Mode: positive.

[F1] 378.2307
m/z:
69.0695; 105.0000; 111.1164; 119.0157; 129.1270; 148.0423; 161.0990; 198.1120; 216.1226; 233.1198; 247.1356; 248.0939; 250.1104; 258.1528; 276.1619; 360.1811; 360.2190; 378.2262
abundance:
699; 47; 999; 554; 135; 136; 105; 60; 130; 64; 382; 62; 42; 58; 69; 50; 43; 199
Best ion formula, uncertain: C18H36NO5S+. Estimated probability 0.53. It comes off at 6.1 min.
Fragment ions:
- 378.2262 = C18H36NO5S+ precursor
- 360.2190 = C18H34NO4S+ (H2O lost)
- 276.1619 = C13H26NO3S+ (C5H10O2 lost)
- 250.1104 = C10H20NO4S+ (C8H16O lost)
- 248.0939 = C10H18NO4S+ (C8H18O lost)
- 247.1356 = C12H23O3S+ (C6H13NO2 lost)
- 233.1198 = C11H21O3S+ (C7H15NO2 lost)
- 216.1226 = C10H18NO4+ (C8H18OS lost)
- 198.1120 = C10H16NO3+ (C8H20O2S lost)
- 161.0990 = C8H17OS+
- 148.0423 = C5H10NO2S+
- 129.1270 = C8H17O+
- 119.0157 = C4H7O2S+
- 111.1164 = C8H15+
- 105.0000 = C3H5O2S+
- 69.0695 = C5H9+

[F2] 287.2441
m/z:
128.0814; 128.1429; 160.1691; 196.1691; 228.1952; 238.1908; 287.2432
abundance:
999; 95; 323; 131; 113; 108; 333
C14H31N4O2+; most likely C14H30N4O2 as [M+H]+. No structure assigned. Estimated probability 0.95. It comes off at 5.1 min.
Fragment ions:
- 287.2432 = C14H31N4O2+ precursor
- 238.1908 = C13H24N3O+ (CH7NO lost)
- 228.1952 = C13H26NO2+ (CH5N3 lost)
- 196.1691 = C12H22NO+ (C2H9N3O lost)
- 160.1691 = C9H22NO+ (C5H9N3O lost)
- 128.1429 = C8H18N+ (C6H13N3O2 lost)
- 128.0814 = C5H10N3O+ (C9H21NO lost)

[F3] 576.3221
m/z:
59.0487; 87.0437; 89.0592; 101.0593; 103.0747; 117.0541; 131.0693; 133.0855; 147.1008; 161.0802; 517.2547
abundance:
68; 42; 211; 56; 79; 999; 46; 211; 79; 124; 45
C24H50NO14+; most likely C24H46O14 as [M+NH4]+. No structure assigned. Class: Carboxylic acids and derivatives. Estimated probability 0.97. It comes off at 5.3 min.
Fragment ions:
- 161.0802 = C7H13O4+
- 147.1008 = C7H15O3+
- 133.0855 = C6H13O3+
- 131.0693 = C6H11O3+
- 117.0541 = C5H9O3+
- 103.0747 = C5H11O2+
- 101.0593 = C5H9O2+
- 89.0592 = C4H9O2+
- 87.0437 = C4H7O2+
- 59.0487 = C3H7O+
Structure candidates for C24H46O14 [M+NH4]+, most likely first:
- O=C(O)CCOCCOCCOCCOCCOCCOCCOCCOCCOCCOCCC(=O)O: 0.24
- COC(=O)COCCOCCOCCOCCOCCOCCOCCOCCOCCOCC(=O)OC: 0.22
- not listed: 0.54

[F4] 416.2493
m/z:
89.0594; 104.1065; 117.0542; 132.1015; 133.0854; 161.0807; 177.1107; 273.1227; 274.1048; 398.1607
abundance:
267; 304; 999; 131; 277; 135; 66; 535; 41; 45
The ion is C17H38NO10+. Estimated probability 0.99. It comes off at 3.9 min.
Fragment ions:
- 177.1107 = C8H17O4+
- 161.0807 = C7H13O4+
- 133.0854 = C6H13O3+
- 117.0542 = C5H9O3+
- 89.0594 = C4H9O2+

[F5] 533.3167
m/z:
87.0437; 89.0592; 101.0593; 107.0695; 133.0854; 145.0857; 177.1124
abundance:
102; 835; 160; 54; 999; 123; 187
C23H49O13+; most likely C23H48O13 as [M+H]+. No structure assigned. Estimated probability 0.97. It comes off at 3.6 min.
Fragment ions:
- 177.1124 = C8H17O4+
- 145.0857 = C7H13O3+
- 133.0854 = C6H13O3+
- 107.0695 = C4H11O3+
- 101.0593 = C5H9O2+
- 89.0592 = C4H9O2+
- 87.0437 = C4H7O2+

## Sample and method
Source given for the study: environmental samples
Instrument: LTQ Orbitrap Elite
Material: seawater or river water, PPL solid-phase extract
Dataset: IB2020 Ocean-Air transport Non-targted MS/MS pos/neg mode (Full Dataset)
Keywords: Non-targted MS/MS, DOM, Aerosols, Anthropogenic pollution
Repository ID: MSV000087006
